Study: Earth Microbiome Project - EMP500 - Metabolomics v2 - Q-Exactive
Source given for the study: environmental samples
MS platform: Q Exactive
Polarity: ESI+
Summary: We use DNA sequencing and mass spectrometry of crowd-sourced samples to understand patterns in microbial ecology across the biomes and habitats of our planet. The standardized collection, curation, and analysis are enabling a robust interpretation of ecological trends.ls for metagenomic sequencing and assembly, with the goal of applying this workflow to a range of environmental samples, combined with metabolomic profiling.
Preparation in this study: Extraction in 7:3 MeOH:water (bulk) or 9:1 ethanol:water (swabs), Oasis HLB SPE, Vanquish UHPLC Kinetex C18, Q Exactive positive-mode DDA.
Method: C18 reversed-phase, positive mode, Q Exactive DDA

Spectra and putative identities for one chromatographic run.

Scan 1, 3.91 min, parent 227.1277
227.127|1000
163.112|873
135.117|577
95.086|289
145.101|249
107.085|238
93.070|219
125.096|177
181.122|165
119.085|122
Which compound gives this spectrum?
Ion C12H19O4+, likely [M+H]+ of C12H18O4; structure open.
Peak assignments: 93.070 C7H9+ loss of C5H10O4; 95.086 C7H11+ loss of C5H8O4; 107.085 C8H11+ loss of C4H8O4; 119.085 C9H11+ loss of C3H8O4; 125.096 C8H13O+ loss of C4H6O3; 135.117 C10H15+ loss of C2H4O4; 145.101 C11H13+ loss of CH6O4; 163.112 C11H15O+ loss of CH2O2 + H2O; 181.122 C11H17O2+ loss of CH2O2; 227.127 C12H19O4+ precursor

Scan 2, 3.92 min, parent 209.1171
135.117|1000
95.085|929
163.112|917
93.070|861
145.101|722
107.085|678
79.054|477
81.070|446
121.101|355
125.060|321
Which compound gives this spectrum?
Composition C12H17O3+; not identified further.
Peak assignments: 79.054 C6H7+ loss of C6H10O3; 81.070 C6H9+ loss of C6H8O3; 93.070 C7H9+ loss of C5H8O3; 95.085 C7H11+ loss of C5H6O3; 107.085 C8H11+ loss of C4H6O3; 121.101 C9H13+ loss of C3H4O3; 125.060 C7H9O2+ loss of C5H8O; 135.117 C10H15+ loss of C2H2O3; 145.101 C11H13+ loss of CH2O2 + H2O; 163.112 C11H15O+ loss of CH2O2

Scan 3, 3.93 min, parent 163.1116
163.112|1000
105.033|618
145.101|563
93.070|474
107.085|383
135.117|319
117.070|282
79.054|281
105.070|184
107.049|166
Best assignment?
Composition C11H15O+; not identified further. Co-elutes with 1, which gives this ion as a fragment: possibly formed in the source.
Peak assignments: 79.054 C6H7+ loss of C5H8O; 93.070 C7H9+ loss of C4H6O; 105.033 C7H5O+ loss of C4H10; 105.070 C8H9+ loss of C3H6O; 107.049 C7H7O+ loss of C4H8; 107.085 C8H11+ loss of C3H4O; 117.070 C9H9+ loss of C2H6O; 135.117 C10H15+ loss of CO; 145.101 C11H13+ loss of H2O; 163.112 C11H15O+ precursor

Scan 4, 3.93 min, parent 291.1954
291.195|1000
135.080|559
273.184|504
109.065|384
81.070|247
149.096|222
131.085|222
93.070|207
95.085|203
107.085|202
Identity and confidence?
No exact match. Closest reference: FA 18:2;O3 ([M+H-2H2O]+ 293.2111), shifted by -2.0157 (-H2). That gives C18H27O3+. The link is tentative.
Peak assignments: 81.070 C6H9+; 93.070 C7H9+ loss of C11H18O3; 95.085 C7H11+ loss of C11H16O3; 107.085 C8H11+ loss of C10H16O3; 109.065 C7H9O+ loss of C11H18O2; 131.085 C10H11+ loss of C8H16O3; 135.080 C9H11O+ loss of C9H16O2; 149.096 C10H13O+ loss of C8H14O2; 273.184 C18H25O2+ loss of H2O; 291.195 C18H27O3+ precursor

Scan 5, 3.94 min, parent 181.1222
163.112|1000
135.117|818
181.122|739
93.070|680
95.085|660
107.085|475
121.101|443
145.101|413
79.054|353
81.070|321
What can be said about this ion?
C11H16O2, [M+H]+: Dihydroactinidiolide or an isomer (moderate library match). CC1(C)CCCC2(C)OC(=O)C=C12. Compound class: Organoheterocyclic compounds > Benzofurans. May be an in-source fragment of 1.
Peak assignments: 79.054 C6H7+ loss of C5H10O2; 81.070 C6H9+ loss of C5H8O2; 93.070 C7H9+ loss of C4H8O2; 95.085 C7H11+ loss of C4H6O2; 107.085 C8H11+ loss of C3H6O2; 121.101 C9H13+ loss of C2H4O2; 135.117 C10H15+ loss of CH2O2; 145.101 C11H13+ loss of 2 H2O; 163.112 C11H15O+ loss of H2O; 181.122 C11H17O2+ precursor

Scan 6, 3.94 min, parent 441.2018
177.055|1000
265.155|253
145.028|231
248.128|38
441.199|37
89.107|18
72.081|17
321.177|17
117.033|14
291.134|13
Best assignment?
Tentative: Diferuloyl putrescine (C24H28N2O6, [M+H]+), COc1cc(C=CC(=O)NCCCCNC(=O)C=Cc2ccc(O)c(OC)c2)ccc1O, or a close isomer. Compound class: Phenols.
Peak assignments: 117.033 C8H5O+; 145.028 C9H5O2+; 177.055 C10H9O3+; 248.128 C14H18NO3+ loss of C10H11NO3; 265.155 C14H21N2O3+ loss of C10H8O3; 291.134 C15H19N2O4+ loss of C9H10O2; 441.199 C24H29N2O6+ precursor

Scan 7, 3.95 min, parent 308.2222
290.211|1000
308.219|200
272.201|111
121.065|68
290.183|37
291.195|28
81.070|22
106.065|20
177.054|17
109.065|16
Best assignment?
Composition C18H30NO3+; not identified further.
Peak assignments: 121.065 C8H9O+ loss of C10H21NO2; 272.201 C18H26NO+ loss of 2 H2O; 290.211 C18H28NO2+ loss of H2O; 308.219 C18H30NO3+ precursor

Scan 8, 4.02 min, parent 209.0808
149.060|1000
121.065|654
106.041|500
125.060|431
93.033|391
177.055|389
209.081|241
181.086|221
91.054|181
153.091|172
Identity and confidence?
Composition C11H13O4+; not identified further.
Peak assignments: 91.054 C7H7+ loss of C4H6O4; 93.033 C6H5O+ loss of C5H8O3; 106.041 C7H6O+•; 121.065 C8H9O+ loss of C3H4O3; 125.060 C7H9O2+ loss of C4H4O2; 149.060 C9H9O2+ loss of C2H4O2; 153.091 C9H13O2+ loss of C2O2; 177.055 C10H9O3+ loss of CH4O; 181.086 C10H13O3+ loss of CO; 209.081 C11H13O4+ precursor

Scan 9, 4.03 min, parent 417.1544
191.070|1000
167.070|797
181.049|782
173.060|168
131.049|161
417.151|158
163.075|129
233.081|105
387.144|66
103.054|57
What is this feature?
Composition C22H25O8+; not identified further. Class: Furanoid lignans.
Peak assignments: 103.054 C8H7+; 131.049 C9H7O+; 163.075 C10H11O2+; 167.070 C9H11O3+; 173.060 C11H9O2+; 181.049 C9H9O4+; 191.070 C11H11O3+; 233.081 C13H13O4+ loss of C9H12O4; 387.144 C21H23O7+ loss of CH2O; 417.151 C22H25O8+ precursor

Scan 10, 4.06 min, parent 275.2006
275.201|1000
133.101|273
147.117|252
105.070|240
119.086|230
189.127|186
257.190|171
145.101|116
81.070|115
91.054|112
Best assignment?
Composition C18H27O2+; not identified further. Class: Fatty Acyls.
Peak assignments: 81.070 C6H9+ loss of C12H18O2; 91.054 C7H7+ loss of C11H20O2; 105.070 C8H9+ loss of C10H18O2; 119.086 C9H11+ loss of C9H16O2; 133.101 C10H13+ loss of C8H14O2; 145.101 C11H13+ loss of C7H14O2; 147.117 C11H15+ loss of C7H12O2; 189.127 C13H17O+ loss of C5H10O; 257.190 C18H25O+ loss of H2O; 275.201 C18H27O2+ precursor

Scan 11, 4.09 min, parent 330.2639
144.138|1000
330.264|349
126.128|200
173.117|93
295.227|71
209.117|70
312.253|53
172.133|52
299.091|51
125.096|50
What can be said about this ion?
Composition C18H36NO4+; not identified further.
Peak assignments: 125.096 C8H13O+; 126.128 C8H16N+; 144.138 C8H18NO+ loss of C10H18O3; 172.133 C9H18NO2+ loss of C9H18O2; 173.117 C9H17O3+ loss of C9H19NO; 295.227 C18H31O3+ loss of H2O + NH3; 312.253 C18H34NO3+ loss of H2O; 330.264 C18H36NO4+ precursor

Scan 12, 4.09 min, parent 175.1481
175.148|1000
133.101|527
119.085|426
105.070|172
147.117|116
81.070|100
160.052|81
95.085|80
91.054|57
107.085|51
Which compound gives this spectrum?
Composition C13H19+; not identified further.
Peak assignments: 81.070 C6H9+ loss of C7H10; 91.054 C7H7+ loss of C6H12; 95.085 C7H11+ loss of C6H8; 105.070 C8H9+ loss of C5H10; 107.085 C8H11+ loss of C5H8; 119.085 C9H11+ loss of C4H8; 133.101 C10H13+ loss of C3H6; 147.117 C11H15+ loss of C2H4; 175.148 C13H19+ precursor
Structure candidates for C13H20O [M+H-H2O]+, most likely first: 2,5,5-trimethyl-1,3,6,7-tetrahydronaphthalen-2-ol, CC1(O)CC=C2C(=CCCC2(C)C)C1: 0.12; CC1=CC2=CC(O)CC(C)(C)C2CC1 (in silico): 0.03; something else: 0.85

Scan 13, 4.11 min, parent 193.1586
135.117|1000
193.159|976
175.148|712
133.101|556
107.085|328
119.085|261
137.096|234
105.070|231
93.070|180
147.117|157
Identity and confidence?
Ion C13H21O+, likely [M+H]+ of C13H20O; structure open.
Peak assignments: 93.070 C7H9+ loss of C6H12O; 105.070 C8H9+ loss of C5H12O; 107.085 C8H11+ loss of C5H10O; 119.085 C9H11+ loss of C4H10O; 133.101 C10H13+ loss of C3H8O; 135.117 C10H15+ loss of C3H6O; 137.096 C9H13O+ loss of C4H8; 147.117 C11H15+ loss of C2H6O; 175.148 C13H19+ loss of H2O; 193.159 C13H21O+ precursor
Structure candidates for C13H20O [M+H]+, most likely first: Ionone, CC(=O)C=CC1C(C)=CCCC1(C)C: 0.07; 1-(3-methyl-6-prop-1-en-2-ylcyclohex-2-en-1-yl)propan-2-one, C=C(C)C1CCC(C)=CC1CC(C)=O: 0.05; pseudoionone, CC(=O)C=CC=C(C)CCC=C(C)C: 0.04; something else: 0.84

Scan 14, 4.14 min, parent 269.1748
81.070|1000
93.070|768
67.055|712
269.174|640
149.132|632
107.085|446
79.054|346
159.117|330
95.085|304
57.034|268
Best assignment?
Composition C15H25O4+; not identified further.
Peak assignments: 57.034 C3H5O+; 67.055 C5H7+; 79.054 C6H7+ loss of C9H18O4; 81.070 C6H9+ loss of C9H16O4; 93.070 C7H9+ loss of C8H16O4; 95.085 C7H11+ loss of C8H14O4; 107.085 C8H11+ loss of C7H14O4; 149.132 C11H17+ loss of C4H8O4; 159.117 C12H15+ loss of C3H10O4; 269.174 C15H25O4+ precursor

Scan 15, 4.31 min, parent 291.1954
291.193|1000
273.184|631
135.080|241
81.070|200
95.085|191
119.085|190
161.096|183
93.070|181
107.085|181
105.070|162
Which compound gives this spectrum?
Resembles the [M+H-2H2O]+ spectrum of FA 18:2;O3 (m/z 293.2111); the precursor differs by -H2. That gives C18H27O3+. Treat the relationship as a lead only.
Peak assignments: 81.070 C6H9+; 93.070 C7H9+ loss of C11H18O3; 95.085 C7H11+ loss of C11H16O3; 105.070 C8H9+ loss of C10H18O3; 107.085 C8H11+ loss of C10H16O3; 119.085 C9H11+ loss of C9H16O3; 135.080 C9H11O+ loss of C9H16O2; 161.096 C11H13O+ loss of C7H14O2; 273.184 C18H25O2+ loss of H2O; 291.193 C18H27O3+ precursor

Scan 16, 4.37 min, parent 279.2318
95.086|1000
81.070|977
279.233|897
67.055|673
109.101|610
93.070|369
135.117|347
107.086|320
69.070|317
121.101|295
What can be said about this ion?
Composition C18H31O2+; not identified further. Class: Fatty Acyls.
Peak assignments: 67.055 C5H7+; 69.070 C5H9+; 81.070 C6H9+ loss of C12H22O2; 93.070 C7H9+ loss of C11H22O2; 95.086 C7H11+ loss of C11H20O2; 107.086 C8H11+ loss of C10H20O2; 109.101 C8H13+ loss of C10H18O2; 121.101 C9H13+ loss of C9H18O2; 135.117 C10H15+ loss of C8H16O2; 279.233 C18H31O2+ precursor

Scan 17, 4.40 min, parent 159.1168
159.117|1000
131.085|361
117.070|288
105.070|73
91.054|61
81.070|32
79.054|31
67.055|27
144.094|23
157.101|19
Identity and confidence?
Composition C12H15+; not identified further.
Peak assignments: 67.055 C5H7+ loss of C7H8; 79.054 C6H7+ loss of C6H8; 81.070 C6H9+ loss of C6H6; 91.054 C7H7+ loss of C5H8; 105.070 C8H9+ loss of C4H6; 117.070 C9H9+ loss of C3H6; 131.085 C10H11+ loss of C2H4; 159.117 C12H15+ precursor

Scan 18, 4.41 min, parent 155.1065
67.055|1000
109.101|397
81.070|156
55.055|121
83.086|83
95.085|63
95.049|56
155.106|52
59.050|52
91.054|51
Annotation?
Composition C9H15O2+; not identified further.
Peak assignments: 55.055 C4H7+ loss of C5H8O2; 59.050 C3H7O+ loss of C6H8O; 67.055 C5H7+ loss of C4H8O2; 81.070 C6H9+ loss of C3H6O2; 83.086 C6H11+ loss of C3H4O2; 91.054 C7H7+ loss of C2H8O2; 95.049 C6H7O+ loss of C3H8O; 95.085 C7H11+ loss of C2H4O2; 109.101 C8H13+ loss of CH2O2; 155.106 C9H15O2+ precursor

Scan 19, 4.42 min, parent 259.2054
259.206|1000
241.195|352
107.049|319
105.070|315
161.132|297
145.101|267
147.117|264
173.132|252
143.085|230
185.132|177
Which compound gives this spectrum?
Composition C18H27O+; not identified further. Class: Fatty Acyls.
Peak assignments: 105.070 C8H9+ loss of C10H18O; 107.049 C7H7O+ loss of C11H20; 143.085 C11H11+ loss of C7H16O; 145.101 C11H13+ loss of C7H14O; 147.117 C11H15+ loss of C7H12O; 161.132 C12H17+ loss of C6H10O; 173.132 C13H17+ loss of C5H10O; 185.132 C14H17+ loss of C4H10O; 241.195 C18H25+ loss of H2O; 259.206 C18H27O+ precursor

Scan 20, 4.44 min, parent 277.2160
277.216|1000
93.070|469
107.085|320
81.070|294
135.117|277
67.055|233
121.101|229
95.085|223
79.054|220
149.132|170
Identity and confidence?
Composition C18H29O2+; not identified further.
Peak assignments: 67.055 C5H7+; 79.054 C6H7+ loss of C12H22O2; 81.070 C6H9+ loss of C12H20O2; 93.070 C7H9+ loss of C11H20O2; 95.085 C7H11+ loss of C11H18O2; 107.085 C8H11+ loss of C10H18O2; 121.101 C9H13+ loss of C9H16O2; 135.117 C10H15+ loss of C8H14O2; 149.132 C11H17+ loss of C7H12O2; 277.216 C18H29O2+ precursor

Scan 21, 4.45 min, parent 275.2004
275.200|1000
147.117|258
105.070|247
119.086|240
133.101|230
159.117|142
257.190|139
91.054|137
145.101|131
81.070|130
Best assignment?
Composition C18H27O2+; not identified further. Class: Fatty Acyls.
Peak assignments: 81.070 C6H9+ loss of C12H18O2; 91.054 C7H7+ loss of C11H20O2; 105.070 C8H9+ loss of C10H18O2; 119.086 C9H11+ loss of C9H16O2; 133.101 C10H13+ loss of C8H14O2; 145.101 C11H13+ loss of C7H14O2; 147.117 C11H15+ loss of C7H12O2; 159.117 C12H15+ loss of C6H12O2; 257.190 C18H25O+ loss of H2O; 275.200 C18H27O2+ precursor

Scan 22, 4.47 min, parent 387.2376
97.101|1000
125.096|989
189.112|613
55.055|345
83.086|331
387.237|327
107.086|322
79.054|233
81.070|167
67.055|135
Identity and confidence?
Composition C20H35O7+; not identified further.
Peak assignments: 55.055 C4H7+; 67.055 C5H7+; 79.054 C6H7+; 81.070 C6H9+; 83.086 C6H11+; 97.101 C7H13+; 107.086 C8H11+; 125.096 C8H13O+; 189.112 C9H17O4+ loss of C11H18O3; 387.237 C20H35O7+ precursor

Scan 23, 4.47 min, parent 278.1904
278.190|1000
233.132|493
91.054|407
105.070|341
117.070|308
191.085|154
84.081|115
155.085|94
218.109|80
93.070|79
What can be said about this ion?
Tentative: Amitriptyline (C20H23N, [M+H]+), CN(C)CCC=C1c2ccccc2CCc2ccccc21, or a close isomer. (Dibenzocycloheptenes).
Peak assignments: 84.081 C5H10N+ loss of C15H14; 91.054 C7H7+ loss of C13H17N; 105.070 C8H9+ loss of C12H15N; 117.070 C9H9+ loss of C11H15N; 155.085 C12H11+ loss of C8H13N; 191.085 C15H11+ loss of C5H13N; 218.109 C17H14+•; 233.132 C18H17+ loss of C2H7N; 278.190 C20H24N+ precursor

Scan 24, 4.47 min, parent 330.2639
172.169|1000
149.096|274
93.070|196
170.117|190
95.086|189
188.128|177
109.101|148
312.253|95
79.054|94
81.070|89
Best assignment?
Ion C18H36NO4+, likely [M+H]+ of C18H35NO4; structure open.
Peak assignments: 79.054 C6H7+; 81.070 C6H9+; 93.070 C7H9+; 95.086 C7H11+; 109.101 C8H13+; 149.096 C10H13O+ loss of C8H23NO3; 170.117 C9H16NO2+ loss of C9H20O2; 172.169 C10H22NO+ loss of C8H14O3; 188.128 C9H18NO3+ loss of C9H18O; 312.253 C18H34NO3+ loss of H2O

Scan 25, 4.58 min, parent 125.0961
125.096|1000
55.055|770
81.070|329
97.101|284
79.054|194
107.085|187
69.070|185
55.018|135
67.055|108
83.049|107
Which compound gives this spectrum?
Composition C8H13O+; not identified further. Possibly formed in the source.
Peak assignments: 55.018 C3H3O+ loss of C5H10; 55.055 C4H7+ loss of C4H6O; 67.055 C5H7+ loss of C3H6O; 69.070 C5H9+ loss of C3H4O; 79.054 C6H7+ loss of C2H6O; 81.070 C6H9+ loss of C2H4O; 83.049 C5H7O+ loss of C3H6; 97.101 C7H13+ loss of CO; 107.085 C8H11+ loss of H2O; 125.096 C8H13O+ precursor

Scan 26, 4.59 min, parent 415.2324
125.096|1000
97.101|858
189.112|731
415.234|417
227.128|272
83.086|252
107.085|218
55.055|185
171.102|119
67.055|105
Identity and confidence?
Composition C21H35O8+; not identified further.
Peak assignments: 55.055 C4H7+; 67.055 C5H7+; 83.086 C6H11+; 97.101 C7H13+; 107.085 C8H11+; 125.096 C8H13O+; 171.102 C9H15O3+; 189.112 C9H17O4+; 227.128 C12H19O4+ loss of C9H16O4; 415.234 C21H35O8+ precursor

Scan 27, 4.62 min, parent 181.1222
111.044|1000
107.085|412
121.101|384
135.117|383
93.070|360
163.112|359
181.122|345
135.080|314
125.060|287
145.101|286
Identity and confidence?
Ion C11H17O2+, likely [M+H]+ of C11H16O2; structure open.
Peak assignments: 93.070 C7H9+ loss of C4H8O2; 107.085 C8H11+ loss of C3H6O2; 111.044 C6H7O2+ loss of C5H10; 121.101 C9H13+ loss of C2H4O2; 125.060 C7H9O2+ loss of C4H8; 135.080 C9H11O+ loss of C2H6O; 135.117 C10H15+ loss of CH2O2; 145.101 C11H13+ loss of 2 H2O; 163.112 C11H15O+ loss of H2O; 181.122 C11H17O2+ precursor

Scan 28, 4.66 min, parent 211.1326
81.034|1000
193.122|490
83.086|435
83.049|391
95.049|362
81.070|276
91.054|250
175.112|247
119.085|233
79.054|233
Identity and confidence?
Composition C12H19O3+; not identified further.
Peak assignments: 79.054 C6H7+ loss of C6H12O3; 81.034 C5H5O+ loss of C7H14O2; 81.070 C6H9+ loss of C6H10O3; 83.049 C5H7O+ loss of C7H12O2; 83.086 C6H11+ loss of C6H8O3; 91.054 C7H7+ loss of C5H12O3; 95.049 C6H7O+ loss of C6H12O2; 119.085 C9H11+ loss of C3H8O3; 175.112 C12H15O+ loss of 2 H2O; 193.122 C12H17O2+ loss of H2O

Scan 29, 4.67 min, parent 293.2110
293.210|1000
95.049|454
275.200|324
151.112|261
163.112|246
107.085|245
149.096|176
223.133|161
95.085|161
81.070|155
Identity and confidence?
Composition C18H29O3+; not identified further.
Peak assignments: 81.070 C6H9+; 95.049 C6H7O+ loss of C12H22O2; 95.085 C7H11+ loss of C11H18O3; 107.085 C8H11+ loss of C10H18O3; 149.096 C10H13O+ loss of C8H16O2; 151.112 C10H15O+ loss of C8H14O2; 163.112 C11H15O+ loss of C7H14O2; 223.133 C13H19O3+ loss of C5H10; 275.200 C18H27O2+ loss of H2O; 293.210 C18H29O3+ precursor

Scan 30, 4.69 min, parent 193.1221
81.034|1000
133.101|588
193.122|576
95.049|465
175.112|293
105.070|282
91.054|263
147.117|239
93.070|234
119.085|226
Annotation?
Composition C12H17O2+; not identified further.
Peak assignments: 81.034 C5H5O+ loss of C7H12O; 91.054 C7H7+ loss of C5H10O2; 93.070 C7H9+ loss of C5H8O2; 95.049 C6H7O+ loss of C6H10O; 105.070 C8H9+ loss of C4H8O2; 119.085 C9H11+ loss of C3H6O2; 133.101 C10H13+ loss of C2H4O2; 147.117 C11H15+ loss of CH2O2; 175.112 C12H15O+ loss of H2O; 193.122 C12H17O2+ precursor

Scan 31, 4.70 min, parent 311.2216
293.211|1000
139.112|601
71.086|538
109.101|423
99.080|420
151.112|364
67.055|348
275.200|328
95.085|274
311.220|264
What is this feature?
Composition C18H31O4+; not identified further.
Peak assignments: 67.055 C5H7+; 71.086 C5H11+; 95.085 C7H11+; 99.080 C6H11O+; 109.101 C8H13+; 139.112 C9H15O+ loss of C9H16O3; 151.112 C10H15O+ loss of C8H16O3; 275.200 C18H27O2+ loss of 2 H2O; 293.211 C18H29O3+ loss of H2O; 311.220 C18H31O4+ precursor

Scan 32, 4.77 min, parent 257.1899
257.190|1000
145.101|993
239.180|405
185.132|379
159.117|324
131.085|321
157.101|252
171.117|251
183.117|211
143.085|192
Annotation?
Composition C18H25O+; not identified further.
Peak assignments: 131.085 C10H11+ loss of C8H14O; 143.085 C11H11+ loss of C7H14O; 145.101 C11H13+ loss of C7H12O; 157.101 C12H13+ loss of C6H12O; 159.117 C12H15+ loss of C6H10O; 171.117 C13H15+ loss of C5H10O; 183.117 C14H15+ loss of C4H10O; 185.132 C14H17+ loss of C4H8O; 239.180 C18H23+ loss of H2O; 257.190 C18H25O+ precursor

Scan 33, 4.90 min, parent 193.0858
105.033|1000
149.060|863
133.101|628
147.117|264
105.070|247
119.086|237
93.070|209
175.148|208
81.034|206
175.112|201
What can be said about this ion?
Composition C11H13O3+; not identified further.
Peak assignments: 81.034 C5H5O+ loss of C6H8O2; 93.070 C7H9+ loss of C4H4O3; 105.033 C7H5O+ loss of C4H8O2; 105.070 C8H9+ loss of C3H4O3; 119.086 C9H11+ loss of C2H2O3; 149.060 C9H9O2+ loss of C2H4O

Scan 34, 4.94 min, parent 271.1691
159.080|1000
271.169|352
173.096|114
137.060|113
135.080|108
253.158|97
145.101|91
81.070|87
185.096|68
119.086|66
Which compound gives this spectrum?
Composition C18H23O2+; not identified further.
Peak assignments: 81.070 C6H9+ loss of C12H14O2; 119.086 C9H11+ loss of C9H12O2; 135.080 C9H11O+ loss of C9H12O; 137.060 C8H9O2+ loss of C10H14; 145.101 C11H13+ loss of C7H10O2; 159.080 C11H11O+ loss of C7H12O; 173.096 C12H13O+ loss of C6H10O; 185.096 C13H13O+ loss of C5H10O; 253.158 C18H21O+ loss of H2O; 271.169 C18H23O2+ precursor

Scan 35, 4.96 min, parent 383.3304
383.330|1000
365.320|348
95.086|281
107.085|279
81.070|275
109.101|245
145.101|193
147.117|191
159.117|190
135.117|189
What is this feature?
Composition C27H43O+; not identified further. Class: Steroids and steroid derivatives.
Peak assignments: 81.070 C6H9+; 95.086 C7H11+; 107.085 C8H11+; 109.101 C8H13+; 135.117 C10H15+; 145.101 C11H13+; 147.117 C11H15+; 159.117 C12H15+; 365.320 C27H41+ loss of H2O; 383.330 C27H43O+ precursor
Structure candidates, most likely first: CC(C)=CCCC(C)C1CCC2C3C(O)CC4CC(O)CCC4(C)C3CC(O)C12C as [M+H-2H2O]+: 0.06; 7-dehydrodesmosterol, CC(C)=CCCC(C)C1CCC2C3=CC=C4CC(O)CCC4(C)C3CCC21C as [M+H]+: 0.04; something else: 0.90

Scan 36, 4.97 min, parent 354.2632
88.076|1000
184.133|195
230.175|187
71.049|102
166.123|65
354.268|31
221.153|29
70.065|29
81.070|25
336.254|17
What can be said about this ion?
Ion C20H36NO4+, likely [M+H]+ of C20H35NO4; structure open.
Peak assignments: 71.049 C4H7O+; 88.076 C4H10NO+; 166.123 C10H16NO+ loss of C10H20O3; 184.133 C10H18NO2+ loss of C10H18O2; 230.175 C12H24NO3+ loss of C8H12O; 354.268 C20H36NO4+ precursor

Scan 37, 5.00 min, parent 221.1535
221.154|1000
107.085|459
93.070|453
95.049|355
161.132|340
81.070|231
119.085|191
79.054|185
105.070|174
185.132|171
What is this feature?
Composition C14H21O2+; not identified further.
Peak assignments: 79.054 C6H7+ loss of C8H14O2; 81.070 C6H9+ loss of C8H12O2; 93.070 C7H9+ loss of C7H12O2; 95.049 C6H7O+ loss of C8H14O; 105.070 C8H9+ loss of C6H12O2; 107.085 C8H11+ loss of C6H10O2; 119.085 C9H11+ loss of C5H10O2; 161.132 C12H17+ loss of C2H4O2; 185.132 C14H17+ loss of 2 H2O; 221.154 C14H21O2+ precursor

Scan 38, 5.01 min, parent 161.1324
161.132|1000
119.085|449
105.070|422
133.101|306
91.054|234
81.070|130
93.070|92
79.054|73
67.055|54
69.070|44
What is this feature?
Composition C12H17+; not identified further.
Peak assignments: 67.055 C5H7+ loss of C7H10; 69.070 C5H9+ loss of C7H8; 79.054 C6H7+ loss of C6H10; 81.070 C6H9+ loss of C6H8; 91.054 C7H7+ loss of C5H10; 93.070 C7H9+ loss of C5H8; 105.070 C8H9+ loss of C4H8; 119.085 C9H11+ loss of C3H6; 133.101 C10H13+ loss of C2H4; 161.132 C12H17+ precursor
